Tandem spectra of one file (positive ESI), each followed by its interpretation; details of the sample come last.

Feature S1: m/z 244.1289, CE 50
55.0541: 17
64.9982: 14
70.0650: 999 <C4H8N+ (C6H10N2O4 lost)>
81.0448: 19
84.0449: 19
84.0807: 143 <C5H10N+ (C5H8N2O4 lost)>
85.0396: 19
94.0649: 15
95.0228: 15
96.0813: 35
97.0397: 22
109.9904: 14
111.0917: 31
112.0754: 16
113.0344: 45 <C4H5N2O2+ (C6H13NO2 lost)>
124.0758: 44 <C7H10NO+ (C3H8N2O3 lost)>
125.0333: 17
130.0858: 21
139.0865: 200 <C7H11N2O+ (C3H7NO3 lost)>
167.0813: 124 <C8H11N2O2+ (C2H7NO2 lost)>
209.0918: 205 <C10H13N2O3+ (H2O + NH3 lost)>
227.1026: 107 <C10H15N2O4+ (NH3 lost)>
-> Ion formula C10H18N3O4+; adduct and structure open. (p = 0.99). RT = 624 s.
Ranked candidates for C10H17N3O4 [M+H]+: Pro-Gln, NC(=O)CCC(NC(=O)C1CCCN1)C(=O)O, p=0.09 | NC(=O)C(CCC(=O)O)NC(=O)C1CCCN1, p=0.03 | something else, p=0.88

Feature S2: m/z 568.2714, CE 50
70.0650: 999 <C4H8N+>
127.0865: 193 <C6H11N2O+>
155.0806: 118 <C7H11N2O2+>
171.0751: 62
-> C24H38N7O9+; most likely C24H37N7O9 as [M+H]+. No structure assigned. Class: Polypeptides. (p = 0.98). RT = 625 s.
Ranked candidates for C24H37N7O9 [M+H]+: CC(NC(=O)C1CCCN1C(=O)CNC(=O)C1CC(O)CN1C(=O)C1CCCN1C(=O)CN)C(=O)NCC(=O)O (in silico), p=0.18 | something else, p=0.82

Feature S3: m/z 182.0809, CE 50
91.0543: 999 <C7H7+ (C2H5NO3 lost)>
119.0494: 696 <C8H7O+ (CH5NO2 lost)>
123.0444: 771 <C7H7O2+ (C2H5NO lost)>
136.0505: 612
136.0758: 879 <C8H10NO+ (CH2O2 lost)>
-> Ion formula C9H12NO3+; adduct and structure open. Class: Carboxylic acids and derivatives. (p = 1.00). RT = 627 s

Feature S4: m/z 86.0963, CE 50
41.0385: 227 <C3H5+ (C2H7N lost)>
42.0337: 45 <C2H4N+ (C3H8 lost)>
43.0542: 186 <C3H7+ (C2H5N lost)>
44.0494: 774 <C2H6N+ (C3H6 lost)>
56.0493: 16
57.0573: 60
58.0650: 21
68.0493: 14
69.0336: 20
69.0698: 297 <C5H9+ (NH3 lost)>
86.0963: 999 <C5H12N+ precursor>
-> Ion formula C5H12N+; adduct and structure open. Possibly formed in the source. (p = 1.00). RT = 626 s

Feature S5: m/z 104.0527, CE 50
56.0494: 999 <C3H6N+ (CH4S lost)>
57.0333: 84
58.0652: 52 <C3H8N+ (CH2S lost)>
61.0105: 362 <C2H5S+ (C2H5N lost)>
74.0602: 60
86.0597: 26
93.9448: 15
-> Ion formula C4H10NS+; adduct and structure open. Possibly formed in the source. (p = 1.00). RT = 626 s

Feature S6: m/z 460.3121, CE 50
55.0542: 67 <C4H7+>
56.0496: 51 <C3H6N+>
69.0700: 50 <C5H9+>
70.0649: 103 <C4H8N+>
72.0807: 659 <C4H10N+>
74.0599: 156 <C3H8NO+>
84.0443: 25
84.0807: 602 <C5H10N+>
86.0963: 999 <C5H12N+>
99.8971: 13
101.1075: 48 <C5H13N2+>
110.0974: 16
127.0869: 17
129.1021: 298 <C6H13N2O+>
130.0861: 196 <C6H12NO2+>
142.1225: 28
147.1126: 221 <C6H15N2O2+>
167.1180: 15
185.1646: 280 <C10H21N2O+>
187.1084: 19
213.1240: 25
213.1601: 92 <C11H21N2O2+>
215.1385: 15
230.1497: 96 <C10H20N3O3+>
231.1351: 19
248.1605: 320 <C10H22N3O4+>
314.2051: 19
343.2345: 19
361.2432: 26
460.3165: 31 <C21H42N5O6+ precursor>
-> Ion formula C21H42N5O6+; adduct and structure open. Class: Polypeptides. (p = 1.00). RT = 623 s

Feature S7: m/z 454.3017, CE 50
69.0698: 15
70.0650: 999 <C4H8N+>
84.0806: 93 <C5H10N+>
86.0963: 176 <C5H12N+>
98.0599: 118 <C5H8NO+>
101.1071: 11
126.0547: 54 <C6H8NO2+>
129.1024: 42 <C6H13N2O+>
130.0863: 51 <C6H12NO2+>
147.1127: 70 <C6H15N2O2+>
183.1491: 97 <C10H19N2O+>
195.1125: 13
211.1439: 57 <C11H19N2O2+>
226.1547: 33
244.1658: 173 <C11H22N3O3+>
341.2181: 245 <C16H29N4O4+ (C6H11NO lost)>
454.3006: 11 <C22H40N5O5+ precursor>
-> C22H40N5O5+; most likely C22H39N5O5 as [M+H]+. No structure assigned. Class: Polypeptides. (p = 1.00). RT = 624 s.
Ranked candidates for C22H39N5O5 [M+H]+: CCC(C)C(N)C(=O)N1CCCC1C(=O)N1CCCC1C(=O)NC(CCCCN)C(=O)O (in silico), p=0.20 | something else, p=0.80

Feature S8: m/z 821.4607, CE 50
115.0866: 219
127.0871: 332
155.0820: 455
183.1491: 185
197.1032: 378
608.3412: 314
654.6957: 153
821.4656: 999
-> Unassigned. RT = 627 s

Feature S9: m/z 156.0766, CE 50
68.0493: 20 <C4H6N+ (C2H4N2O2 lost)>
81.0449: 26 <C4H5N2+ (piece *Cc1cnc[nH]1)>
82.0525: 33
83.0603: 159 <C4H7N2+ (piece *Cc1cnc[nH]1)>
91.9455: 12
93.0445: 107 <C5H5N2+ (CH5NO2 lost)>
95.0602: 88 <C5H7N2+ (CH3NO2 lost)>
110.0712: 999 <C5H8N3+ histidine immonium>
111.0550: 21 <C5H7N2O+ (CH3NO lost)>
156.0768: 51 <C6H10N3O2+ precursor>
-> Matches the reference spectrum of histidine. Formula C6H9N3O2, ion [M+H]+, structure NC(Cc1cnc[nH]1)C(=O)O. (Organic acids and derivatives / Carboxylic acids and derivatives). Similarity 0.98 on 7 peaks. RT = 627 s

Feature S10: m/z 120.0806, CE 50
42.0337: 22 <C2H4N+ (C6H6 lost)>
56.0494: 62 <C3H6N+ (C5H4 lost)>
57.0333: 8
74.0599: 67
77.0386: 43 <C6H5+ (C2H5N lost)>
79.0543: 8
91.0542: 57 <C7H7+ (CH3N lost)>
93.0698: 93 <C7H9+ (HCN lost)>
95.0490: 10
102.0546: 10
103.0541: 502 <C8H7+ (NH3 lost)>
105.0448: 13
120.0806: 999 <C8H10N+ precursor>
-> Ion formula C8H10N+; adduct and structure open. Possibly formed in the source. (p = 1.00). RT = 625 s

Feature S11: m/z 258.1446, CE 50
56.0496: 61 <C3H6N+>
70.0650: 180 <C4H8N+ (C7H12N2O4 lost)>
84.0443: 477 <C4H6NO+ (C7H14N2O3 lost)>
84.0807: 999 <C5H10N+ (C6H10N2O4 lost)>
85.0647: 18
90.8638: 13
96.0807: 172 <C6H10N+ (C5H10N2O4 lost)>
97.0754: 19
98.0964: 29
101.1075: 24
102.0551: 53 <C4H8NO2+ (C7H12N2O2 lost)>
111.0918: 30
129.0663: 19
129.1021: 400 <C6H13N2O+ (C5H7NO3 lost)>
130.0862: 218 <C6H12NO2+ (C5H8N2O2 lost)>
139.0871: 16
141.1021: 35
147.1130: 80 <C6H15N2O2+ (C5H5NO2 lost)>
157.0974: 54 <C7H13N2O2+ (C4H7NO2 lost)>
171.0771: 20
191.0788: 16
195.1130: 27
199.1080: 88 <C9H15N2O3+ (C2H5NO lost)>
222.1243: 24
225.0666: 14
240.1347: 26
241.1271: 16
245.2942: 16
258.1479: 103
-> Ion formula C11H20N3O4+; adduct and structure open. Class: Carboxylic acids and derivatives. (p = 1.00). RT = 626 s

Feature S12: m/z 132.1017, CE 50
41.0386: 27 <C3H5+ (C3H9NO2 lost)>
43.0541: 29 <C3H7+ (C3H7NO2 lost)>
44.0494: 119 <C2H6N+ (C4H8O2 lost)>
56.0495: 73
57.0333: 155
58.0288: 46
68.0495: 50
69.0333: 23
69.0699: 72 <C5H9+ (CH5NO2 lost)>
70.0502: 19
84.0444: 43
86.0597: 88
86.0963: 999 <C5H12N+ (CH2O2 lost)>
87.0996: 20
114.0551: 28
-> Level 3: C6H13NO2 | [M+H]+ | Leucine or isomer | CC(C)CC(N)C(=O)O The spectrum does not separate it from Norleucine (CCCCC(N)C(=O)O). Class: Organic acids and derivatives / Carboxylic acids and derivatives. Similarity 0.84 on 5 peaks. RT = 627 s

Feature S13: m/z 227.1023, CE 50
56.0494: 35 <C3H6N+ (C7H9NO4 lost)>
58.0652: 80
68.0496: 35
70.0649: 975 <C4H8N+ pyrrolinium (proline/pyrrolidine immonium)>
82.0650: 38
84.0442: 999 <C4H6NO+ (piece *C1CCC(=O)N1)>
86.0965: 50
104.8755: 30
116.0704: 663 <C5H10NO2+ (C5H5NO2 lost)>
181.0967: 56 <C9H13N2O2+ (CH2O2 lost)>
209.0928: 42 <C10H13N2O3+ (H2O lost)>
227.1033: 47 <C10H15N2O4+ precursor>
-> Level 2: PyroGlu-Pro | C10H14N2O4 | [M+H]+ | O=C1CCC(C(=O)N2CCCC2C(=O)O)N1. Belongs to Organic acids and derivatives > Carboxylic acids and derivatives. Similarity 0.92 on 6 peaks. RT = 625 s

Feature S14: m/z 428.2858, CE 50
70.0650: 999 <C4H8N+>
84.0806: 329 <C5H10N+>
86.0960: 83 <C5H12N+>
127.0866: 77 <C6H11N2O+>
129.1022: 229 <C6H13N2O+>
155.0814: 40 <C7H11N2O2+>
187.1071: 239 <C8H15N2O3+>
244.1646: 55 <C11H22N3O3+ (C9H16N2O2 lost)>
-> C20H38N5O5+; most likely C20H37N5O5 as [M+H]+. No structure assigned. Class: Polypeptides. (p = 0.99). RT = 624 s

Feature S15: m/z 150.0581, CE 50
56.0494: 999 <C3H6N+ (C2H6O2S lost)>
61.0105: 768 <C2H5S+ (C3H7NO2 lost)>
74.0599: 73 <C3H8NO+ (C2H4OS lost)>
87.0261: 127 <C4H7S+ (CH5NO2 lost)>
102.0546: 152 <C4H8NO2+ (CH4S lost)>
104.0523: 328 <C4H10NS+ (CH2O2 lost)>
133.0312: 307 <C5H9O2S+ (NH3 lost)>
137.0382: 54
-> Neutral formula C5H11NO2S ([M+H]+); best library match Methionine, SMILES CSCCC(N)C(=O)O. Belongs to Carboxylic acids and derivatives. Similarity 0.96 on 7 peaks. RT = 626 s

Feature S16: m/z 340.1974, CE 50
69.0697: 38
82.0528: 12
83.0602: 52 <C4H7N2+>
86.0963: 486 <C5H12N+>
93.0446: 29
95.0603: 51 <C5H7N2+>
110.0711: 999 <C5H8N3+>
153.9330: 11
156.0523: 14
156.0766: 628 <C6H10N3O2+ (C9H16N2O2 lost)>
157.1333: 117 <C8H17N2O+ (C7H9N3O3 lost)>
269.1609: 19
330.9272: 10
-> C15H26N5O4+; most likely C15H25N5O4 as [M+H]+. No structure assigned. Class: Polypeptides. (p = 1.00). RT = 627 s.
Ranked candidates for C15H25N5O4 [M+H]+: CCC(C)C(NC(=O)C(C)N)C(=O)NC(Cc1cnc[nH]1)C(=O)O, p=0.46 | CC(C)CC(NC(=O)C(C)N)C(=O)NC(Cc1cnc[nH]1)C(=O)O, p=0.05 | something else, p=0.49

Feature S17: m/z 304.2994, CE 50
58.0650: 367 <C3H8N+>
70.0650: 62 <C4H8N+>
91.0541: 999 <C7H7+>
212.2372: 206 <C14H30N+ (C7H8 lost)>
235.8840: 50
304.2994: 280 <C21H38N+ precursor>
-> Ion formula C21H38N+; adduct and structure open. Class: Benzene and substituted derivatives. (p = 1.00). RT = 625 s

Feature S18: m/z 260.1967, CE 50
56.0496: 28 <C3H6N+>
71.0412: 24
83.9419: 24
84.0443: 44
84.0807: 999 <C5H10N+ (C7H16N2O3 lost)>
86.0279: 25
86.0602: 55
86.0964: 67 <C5H12N+ (C7H14N2O3 lost)>
129.1022: 71 <C6H13N2O+ (C6H13NO2 lost)>
130.0864: 59 <C6H12NO2+ (C6H14N2O lost)>
147.1131: 64 <C6H15N2O2+ (C6H11NO lost)>
-> [M+H]+ of H-Lys-Leu-OH (C12H25N3O3); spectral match. CC(C)CC(NC(=O)C(N)CCCCN)C(=O)O The isomer Lysyl-Isoleucine (CCC(C)C(NC(=O)C(N)CCCCN)C(=O)O) fits about as well. Belongs to Organic acids and derivatives / Carboxylic acids and derivatives. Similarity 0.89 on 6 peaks. RT = 624 s

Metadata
Source: Escherichia coli
Mass spectrometer: Thermo Orbitrap Exploris 240
Material: culture supernatant
Time: 2 h
Treatment: untreated growth control
Strain: clinical isolate
Sample metadata: timepoint: 2h
Study: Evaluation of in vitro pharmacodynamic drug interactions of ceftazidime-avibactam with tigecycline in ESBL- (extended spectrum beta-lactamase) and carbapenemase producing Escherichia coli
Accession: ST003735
